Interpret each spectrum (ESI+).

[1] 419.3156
| 57.071 | 41 | (C4H9+)
| 71.086 | 100 | (C5H11+)
| 72.900 | 5 |
| 85.102 | 38 | (C6H13+)
| 103.110 | 7 |
| 116.959 | 7 |
| 149.023 | 81 | (C8H5O3+)
| 242.223 | 6 |
-> C26H43O4+ fits the precursor and fragments; [M+H]+ of C26H42O4. Structure not assigned. Retention 38 s.

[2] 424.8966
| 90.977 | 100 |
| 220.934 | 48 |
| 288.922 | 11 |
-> No annotation. Retention 51 s.

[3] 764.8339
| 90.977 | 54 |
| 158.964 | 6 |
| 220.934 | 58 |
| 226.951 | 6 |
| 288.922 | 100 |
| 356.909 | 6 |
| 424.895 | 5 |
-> No confident match or formula. Retention 51 s.

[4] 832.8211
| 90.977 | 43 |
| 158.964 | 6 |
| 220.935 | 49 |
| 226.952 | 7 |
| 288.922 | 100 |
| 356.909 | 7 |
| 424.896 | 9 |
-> No annotation. Retention 52 s.

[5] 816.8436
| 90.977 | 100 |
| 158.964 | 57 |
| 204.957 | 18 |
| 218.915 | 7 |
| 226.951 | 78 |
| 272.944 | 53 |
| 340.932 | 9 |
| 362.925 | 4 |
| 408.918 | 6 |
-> No confident match or formula. Retention 52 s.

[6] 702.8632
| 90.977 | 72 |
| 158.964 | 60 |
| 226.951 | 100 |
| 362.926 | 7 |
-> Not annotated. Retention 54 s.

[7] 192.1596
| 55.055 | 4 |
| 59.050 | 13 | (C3H7O+)
| 70.066 | 7 |
| 81.070 | 4 | (C6H9+)
| 86.097 | 4 |
| 96.081 | 4 | (C6H10N+)
| 98.097 | 45 | (C6H12N+)
| 110.071 | 3 |
| 114.092 | 5 | (C6H12NO+)
| 116.107 | 17 | (C6H14NO+)
| 138.128 | 3 | (C9H16N+)
| 156.138 | 29 | (C9H18NO+)
| 174.149 | 91 | (C9H20NO2+)
| 192.159 | 100 | (C9H22NO3+ precursor)
-> Level 2: Triisopropanolamine | C9H21NO3 | [M+H]+ | CC(O)CN(CC(C)O)CC(C)O. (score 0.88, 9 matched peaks). Retention 56 s.

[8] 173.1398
| 60.045 | 4 |
| 70.066 | 4 |
| 72.045 | 11 |
| 72.081 | 15 |
| 86.097 | 8 |
| 87.056 | 4 |
| 113.108 | 33 | (C6H13N2+)
| 114.092 | 100 | (C6H12NO+)
| 115.087 | 13 | (C5H11N2O+)
| 128.107 | 6 |
| 131.118 | 6 | (C6H15N2O+)
| 156.113 | 38 | (C7H14N3O+)
| 173.140 | 46 | (C7H17N4O+ precursor)
-> [M+H]+ of C7H16N4O. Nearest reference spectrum Acetylagmatine, CC(=O)NCCCCN=C(N)N; the fit is partial, so an isomer is as likely. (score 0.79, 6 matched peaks). Retention 57 s.

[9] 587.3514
| 70.066 | 5 | (C4H8N+)
| 72.081 | 11 | (C4H10N+)
| 84.081 | 100 | (C5H10N+)
| 86.097 | 6 | (C5H12N+)
| 101.108 | 6 | (C5H13N2+)
| 129.102 | 25 | (C6H13N2O+)
| 143.081 | 13 | (C6H11N2O2+)
| 155.118 | 23 | (C8H15N2O+)
| 169.097 | 5 | (C8H13N2O2+)
| 182.128 | 5 | (C9H16N3O+)
| 214.118 | 15 | (C9H16N3O3+)
| 253.165 | 7 | (C11H25O6+)
| 271.177 | 7 | (C12H23N4O3+)
| 285.156 | 6 | (C11H25O8+)
| 342.214 | 10 |
| 413.250 | 11 |
| 512.320 | 7 | (C23H42N7O6+)
| 587.352 | 19 | (C25H47N8O8+ precursor)
-> Likely formula C25H46N8O8 ([M+H]+, ion C25H47N8O8+). Retention 58 s.

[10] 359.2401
| 60.056 | 19 |
| 70.066 | 75 | (C4H8N+)
| 72.081 | 47 | (C4H10N+)
| 84.081 | 24 | (C5H10N+)
| 86.097 | 100 | (C5H12N+)
| 112.087 | 24 | (C5H10N3+)
| 129.103 | 21 | (C6H13N2O+)
| 130.050 | 12 | (C5H8NO3+)
| 130.086 | 12 | (C6H12NO2+)
| 147.076 | 16 | (C5H11N2O3+)
| 147.113 | 18 | (C6H15N2O2+)
| 175.119 | 26 | (C6H15N4O2+)
| 183.124 | 16 | (C8H15N4O+)
| 185.165 | 22 | (C10H21N2O+)
| 229.130 | 12 | (C9H17N4O3+)
| 246.157 | 19 | (C9H20N5O3+)
| 342.214 | 10 | (C15H28N5O4+)
| 359.240 | 66 | (C15H31N6O4+ precursor)
-> Likely formula C15H30N6O4 ([M+H]+, ion C15H31N6O4+). Retention 58 s.
Possible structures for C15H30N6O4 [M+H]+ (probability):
  Arg-Leu-Ala, CC(C)CC(NC(=O)C(N)CCCN=C(N)N)C(=O)NC(C)C(=O)O 16%
  Arg-Ile-Ala, CCC(C)C(NC(=O)C(N)CCCN=C(N)N)C(=O)NC(C)C(=O)O 9%
  none of these 75%

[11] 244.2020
| 70.066 | 7 | (C4H8N+)
| 72.045 | 5 | (C3H6NO+)
| 72.081 | 8 | (C4H10N+)
| 100.076 | 100 | (C5H10NO+)
| 112.076 | 4 |
| 114.092 | 29 | (C6H12NO+)
| 128.107 | 12 | (C7H14NO+)
| 185.129 | 10 | (C9H17N2O2+)
| 227.176 | 4 | (C12H23N2O2+)
| 244.202 | 45 | (C12H26N3O2+ precursor)
-> Likely formula C12H25N3O2 ([M+H]+, ion C12H26N3O2+). Retention 61 s.
Possible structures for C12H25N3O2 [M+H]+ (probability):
  CCC(=O)NCCCCNCCCNC(C)=O (in silico) 17%
  CCC(=O)NCCCNCCCCNC(C)=O (in silico) 4%
  none of these 79%

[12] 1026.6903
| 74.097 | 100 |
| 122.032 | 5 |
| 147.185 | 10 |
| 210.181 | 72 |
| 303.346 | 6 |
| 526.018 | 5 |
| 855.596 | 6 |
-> No annotation. Retention 65 s.

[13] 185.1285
| 55.055 | 3 |
| 60.045 | 6 | (C2H6NO+)
| 70.066 | 26 | (C4H8N+)
| 72.045 | 24 | (C3H6NO+)
| 72.081 | 69 | (C4H10N+)
| 86.097 | 47 | (C5H12N+)
| 112.076 | 6 | (C6H10NO+)
| 114.092 | 100 | (C6H12NO+)
| 126.091 | 26 | (C7H12NO+)
| 185.129 | 11 | (C9H17N2O2+ precursor)
-> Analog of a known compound (CCCC(=O)NCCCCNC(C)=O); mass difference -16.0313, -CH4. So [M+H]+ of C9H16N2O2. The scaffold is a hypothesis. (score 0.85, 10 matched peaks). Retention 71 s.

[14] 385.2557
| 60.056 | 13 |
| 70.066 | 96 | (C4H8N+)
| 86.097 | 31 | (C5H12N+)
| 112.087 | 43 | (C5H10N3+)
| 115.087 | 11 | (C5H11N2O+)
| 116.071 | 35 | (C5H10NO2+)
| 140.082 | 13 | (C6H10N3O+)
| 157.109 | 29 | (C6H13N4O+)
| 175.119 | 10 | (C6H15N4O2+)
| 183.149 | 21 | (C10H19N2O+)
| 217.076 | 17 |
| 225.171 | 68 | (C11H21N4O+)
| 240.989 | 10 |
| 242.197 | 15 | (C11H24N5O+)
| 253.166 | 26 |
| 270.193 | 16 | (C12H24N5O2+)
| 288.203 | 31 | (C12H26N5O3+)
| 385.256 | 100 | (C17H33N6O4+ precursor)
-> Likely formula C17H32N6O4 ([M+H]+, ion C17H33N6O4+). Likely class: Carboxylic acids and derivatives. Retention 72 s.
Possible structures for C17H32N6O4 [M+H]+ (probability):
  Arg-Ile-Pro, CCC(C)C(NC(=O)C(N)CCCN=C(N)N)C(=O)N1CCCC1C(=O)O 11%
  none of these 89%

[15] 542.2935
| 70.066 | 100 | (C4H8N+)
| 86.097 | 11 | (C5H12N+)
| 101.071 | 8 | (C4H9N2O+)
| 127.086 | 11 | (C6H11N2O+)
| 147.077 | 31 | (C5H11N2O3+)
| 155.082 | 30 | (C7H11N2O2+)
| 173.056 | 4 |
| 204.098 | 11 | (C7H14N3O4+)
| 212.103 | 30 | (C9H14N3O3+)
| 230.113 | 6 |
| 243.109 | 3 |
| 261.119 | 11 | (C9H17N4O5+)
| 327.129 | 30 | (C11H17N7O5+•)
| 340.161 | 3 |
| 358.172 | 44 |
-> Likely formula C23H39N7O8 ([M+H]+, ion C23H40N7O8+). Retention 72 s.

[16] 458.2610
| 70.066 | 100 | (C4H8N+)
| 72.081 | 12 | (C4H10N+)
| 84.081 | 20 | (C5H10N+)
| 86.097 | 27 | (C5H12N+)
| 112.087 | 7 | (C5H10N3+)
| 116.071 | 6 | (C5H10NO2+)
| 120.081 | 5 | (C8H10N+)
| 129.102 | 9 | (C6H13N2O+)
| 141.102 | 37 | (C7H13N2O+)
| 157.134 | 8 | (C8H17N2O+)
| 169.097 | 48 | (C8H13N2O2+)
| 173.092 | 5 | (C7H13N2O3+)
| 185.129 | 5 | (C9H17N2O2+)
| 197.128 | 6 | (C10H17N2O2+)
| 206.222 | 4 |
| 229.155 | 7 | (C11H21N2O3+)
| 256.130 | 10 | (C11H18N3O4+)
| 274.140 | 30 | (C11H20N3O5+)
-> Likely formula C20H35N5O7 ([M+H]+, ion C20H36N5O7+). Retention 73 s.

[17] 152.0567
| 109.051 | 1 | (C4H5N4+)
| 110.035 | 5 | (C4H4N3O+)
| 128.046 | 2 |
| 128.987 | 1 |
| 135.030 | 10 | (C5H3N4O+)
| 152.057 | 100 | (C5H6N5O+ precursor)
-> Ion formula C5H6N5O+; adduct and structure open. Retention 74 s.

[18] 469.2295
| 72.081 | 31 | (C4H10N+)
| 74.061 | 4 |
| 128.107 | 7 | (C7H14NO+)
| 136.076 | 100 | (C8H10NO+)
| 173.128 | 11 | (C8H17N2O2+)
| 183.113 | 6 | (C9H15N2O2+)
| 201.124 | 5 | (C9H17N2O3+)
| 237.123 | 15 |
| 269.113 | 13 | (C12H17N2O5+)
-> Likely formula C21H32N4O8 ([M+H]+, ion C21H33N4O8+). Retention 80 s.

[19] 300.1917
| 70.066 | 24 | (C4H8N+)
| 86.097 | 64 | (C5H12N+)
| 116.071 | 100 | (C5H10NO2+)
| 157.133 | 16 | (C8H17N2O+)
| 185.128 | 7 | (C9H17N2O2+)
| 187.108 | 24 | (C8H15N2O3+)
-> Likely formula C14H25N3O4 ([M+H]+, ion C14H26N3O4+). Retention 84 s.
Possible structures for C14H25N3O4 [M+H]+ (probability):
  Ala-Ile-Pro, CCC(C)C(NC(=O)C(C)N)C(=O)N1CCCC1C(=O)O 11%
  Ala-Leu-Pro, CC(C)CC(NC(=O)C(C)N)C(=O)N1CCCC1C(=O)O 9%
  none of these 80%

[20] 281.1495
| 55.055 | 7 | (C4H7+)
| 72.081 | 100 | (C4H10N+ valine immonium)
| 73.047 | 5 |
| 91.058 | 5 |
| 136.076 | 13 | (C8H10NO+ tyrosine immonium)
| 165.054 | 5 | (C9H9O3+ from *C(Cc1ccc(O)cc1)C(=O)O)
| 182.081 | 9 | (C9H12NO3+ from *NC(Cc1ccc(O)cc1)C(=O)O)
| 266.999 | 12 |
-> C14H20N2O4, seen as [M+H]+. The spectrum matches Val-Tyr, CC(C)C(N)C(=O)NC(Cc1ccc(O)cc1)C(=O)O (MSI level 2). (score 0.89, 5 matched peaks). Retention 84 s.

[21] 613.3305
| 70.066 | 100 | (C4H8N+)
| 86.097 | 14 | (C5H12N+)
| 101.071 | 24 | (C4H9N2O+)
| 127.087 | 8 | (C6H11N2O+)
| 155.082 | 32 | (C7H11N2O2+)
| 169.062 | 11 | (C7H9N2O3+)
| 186.088 | 12 | (C7H12N3O3+)
| 187.072 | 7 | (C7H11N2O4+)
| 212.103 | 29 | (C9H14N3O3+)
| 218.113 | 12 |
| 327.129 | 13 |
| 332.157 | 10 | (C12H22N5O6+)
| 340.162 | 26 |
| 358.174 | 9 |
| 370.171 | 6 |
| 398.164 | 12 | (C11H24N7O9+)
| 411.198 | 9 |
| 429.209 | 68 |
-> Likely formula C26H44N8O9 ([M+H]+, ion C26H45N8O9+). Retention 84 s.

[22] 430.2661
| 70.066 | 15 | (C4H8N+)
| 72.081 | 28 | (C4H10N+)
| 76.040 | 5 | (C2H6NO2+)
| 83.061 | 7 | (C4H7N2+)
| 84.045 | 20 | (C4H6NO+)
| 84.081 | 5 | (C5H10N+)
| 86.097 | 100 | (C5H12N+)
| 90.056 | 6 | (C3H8NO2+)
| 101.071 | 24 | (C4H9N2O+)
| 129.102 | 9 | (C6H13N2O+)
| 185.164 | 13 | (C10H21N2O+)
| 186.088 | 20 | (C7H12N3O3+)
| 187.072 | 15 | (C7H11N2O4+)
| 199.180 | 10 |
| 200.103 | 25 | (C8H14N3O3+)
| 201.087 | 17 | (C8H13N2O4+)
| 204.098 | 6 | (C7H14N3O4+)
| 218.114 | 6 | (C8H16N3O4+)
-> Likely formula C19H35N5O6 ([M+H]+, ion C19H36N5O6+). Retention 85 s.

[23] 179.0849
| 59.050 | 22 | (C3H7O+)
| 81.070 | 3 |
| 86.061 | 100 | (C4H8NO+)
| 90.037 | 13 | (C3H8NS+)
| 98.060 | 7 | (C5H8NO+)
| 105.070 | 5 |
| 108.048 | 37 | (C3H10NOS+)
| 115.087 | 62 | (C5H11N2O+)
| 119.085 | 8 |
| 121.065 | 5 |
| 133.065 | 5 |
| 134.956 | 4 |
| 150.951 | 6 |
| 151.061 | 3 |
| 152.966 | 4 |
| 161.096 | 11 |
| 161.108 | 6 |
| 179.084 | 14 | (C6H15N2O2S+ precursor)
-> Likely formula C6H14N2O2S ([M+H]+, ion C6H15N2O2S+). Retention 86 s.
Possible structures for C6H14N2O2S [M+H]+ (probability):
  3-amino-N-(2-methylsulfinylethyl)propanamide, C[S+]([O-])CCNC(=O)CCN (in silico) 19%
  none of these 81%

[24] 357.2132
| 70.066 | 14 | (C4H8N+)
| 72.081 | 7 | (C4H10N+)
| 84.081 | 4 | (C5H10N+)
| 86.097 | 100 | (C5H12N+)
| 91.058 | 6 |
| 116.071 | 14 | (C5H10NO2+)
| 129.103 | 5 | (C6H13N2O+)
| 131.118 | 29 | (C6H15N2O+)
| 208.096 | 7 |
| 225.124 | 7 | (C11H17N2O3+)
| 226.119 | 4 |
| 227.103 | 5 | (C10H15N2O4+)
| 242.149 | 14 |
-> Likely formula C16H28N4O5 ([M+H]+, ion C16H29N4O5+). Retention 93 s.
Possible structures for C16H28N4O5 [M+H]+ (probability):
  Ile-Gln-Pro, CCC(C)C(N)C(=O)NC(CCC(N)=O)C(=O)N1CCCC1C(=O)O 29%
  Leu-Gln-Pro, CC(C)CC(N)C(=O)NC(CCC(N)=O)C(=O)N1CCCC1C(=O)O 6%
  none of these 65%

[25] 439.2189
| 55.055 | 5 | (C4H7+)
| 56.991 | 3 |
| 72.081 | 46 | (C4H10N+)
| 74.061 | 3 |
| 84.081 | 5 | (C5H10N+)
| 113.120 | 4 |
| 128.107 | 12 | (C7H14NO+)
| 136.076 | 100 | (C8H10NO+)
| 169.214 | 4 |
| 173.129 | 13 | (C8H17N2O2+)
| 183.113 | 5 | (C9H15N2O2+)
| 192.101 | 3 |
| 201.124 | 8 | (C9H17N2O3+)
| 222.077 | 6 | (C11H12NO4+)
| 237.123 | 19 |
| 239.103 | 25 | (C11H15N2O4+)
| 265.118 | 7 |
-> Likely formula C20H30N4O7 ([M+H]+, ion C20H31N4O7+). Retention 94 s.
Possible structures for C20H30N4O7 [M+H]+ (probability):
  CC(C)C(N)C(=O)NC(C(=O)NC(Cc1ccc(O)cc1)C(=O)NCC(=O)O)C(C)O (in silico) 14%
  none of these 86%

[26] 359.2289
| 70.066 | 10 | (C4H8N+)
| 72.081 | 46 | (C4H10N+)
| 84.081 | 6 | (C5H10N+)
| 86.097 | 100 | (C5H12N+)
| 116.071 | 6 | (C5H10NO2+)
| 129.102 | 7 | (C6H13N2O+)
| 185.148 | 4 |
| 185.165 | 25 | (C10H21N2O+)
| 199.180 | 9 | (C11H23N2O+)
| 213.161 | 6 | (C11H21N2O2+)
-> Likely formula C16H30N4O5 ([M+H]+, ion C16H31N4O5+). Retention 99 s.

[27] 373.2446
| 70.066 | 8 | (C4H8N+)
| 72.081 | 29 | (C4H10N+)
| 84.081 | 5 | (C5H10N+)
| 86.097 | 100 | (C5H12N+)
| 91.058 | 6 |
| 129.102 | 5 | (C6H13N2O+)
| 147.077 | 4 |
| 161.092 | 4 | (C6H13N2O3+)
| 171.149 | 3 |
| 185.165 | 19 | (C10H21N2O+)
| 199.180 | 21 | (C11H23N2O+)
| 213.159 | 5 | (C11H21N2O2+)
| 216.763 | 5 |
| 227.175 | 5 | (C12H23N2O2+)
-> Likely formula C17H32N4O5 ([M+H]+, ion C17H33N4O5+). Likely class: Polypeptides. Retention 100 s.
Possible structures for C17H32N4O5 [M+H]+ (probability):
  CCC(C)C(NC(=O)C(N)C(C)C)C(=O)NC(C)C(=O)NC(C)C(=O)O (in silico) 15%
  none of these 85%

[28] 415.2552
| 70.066 | 100 | (C4H8N+)
| 72.081 | 25 | (C4H10N+)
| 74.061 | 3 |
| 86.097 | 3 |
| 128.107 | 8 | (C7H14NO+)
| 169.134 | 4 |
| 173.128 | 10 | (C8H17N2O2+)
| 201.123 | 4 |
| 215.139 | 82 | (C10H19N2O3+)
-> Likely formula C19H34N4O6 ([M+H]+, ion C19H35N4O6+). Retention 102 s.
Possible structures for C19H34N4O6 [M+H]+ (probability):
  CCC(C)C(NC(=O)C(N)CO)C(=O)N1CCCC1C(=O)NC(C(=O)O)C(C)C (in silico) 8%
  CC(C)CC(NC(=O)C(N)CO)C(=O)N1CCCC1C(=O)NC(C(=O)O)C(C)C (in silico) 4%
  none of these 88%

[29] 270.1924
| 70.066 | 100 | (C4H8N+)
| 72.081 | 6 | (C4H10N+)
| 84.081 | 4 | (C5H10N+)
| 86.097 | 16 | (C5H12N+)
| 98.061 | 11 | (C5H8NO+)
| 112.087 | 64 | (C5H10N3+)
| 113.071 | 7 | (C5H9N2O+)
| 115.087 | 16 | (C5H11N2O+)
| 138.128 | 12 | (C9H16N+)
| 140.082 | 12 | (C6H10N3O+)
| 157.109 | 97 | (C6H13N4O+)
| 166.122 | 6 | (C10H16NO+)
| 183.149 | 43 | (C10H19N2O+)
| 211.144 | 11 | (C11H19N2O2+)
| 225.171 | 32 | (C11H21N4O+)
| 242.197 | 94 | (C11H24N5O+)
| 253.165 | 5 |
| 270.192 | 16 | (C12H24N5O2+ precursor)
-> Likely formula C12H23N5O2 ([M+H]+, ion C12H24N5O2+). Likely class: Carboxylic acids and derivatives. Retention 102 s.
Possible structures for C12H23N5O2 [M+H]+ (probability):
  cyclo(L-Leu-Arg), CC(C)CC1NC(=O)C(CCCNC(=N)N)NC1=O 52%
  CCC(C)C1NC(=O)C(CCCNC(=N)N)NC1=O (in silico) 5%
  none of these 43%

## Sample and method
Organism or sample type: Leptolyngbya boryana PCC 6306
Instrument: Q Exactive HF
Preparation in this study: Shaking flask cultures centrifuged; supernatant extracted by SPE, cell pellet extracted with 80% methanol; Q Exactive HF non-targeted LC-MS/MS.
Setting: shaking flask culture
Extract: solid phase extraction
Material: culture supernatant
Data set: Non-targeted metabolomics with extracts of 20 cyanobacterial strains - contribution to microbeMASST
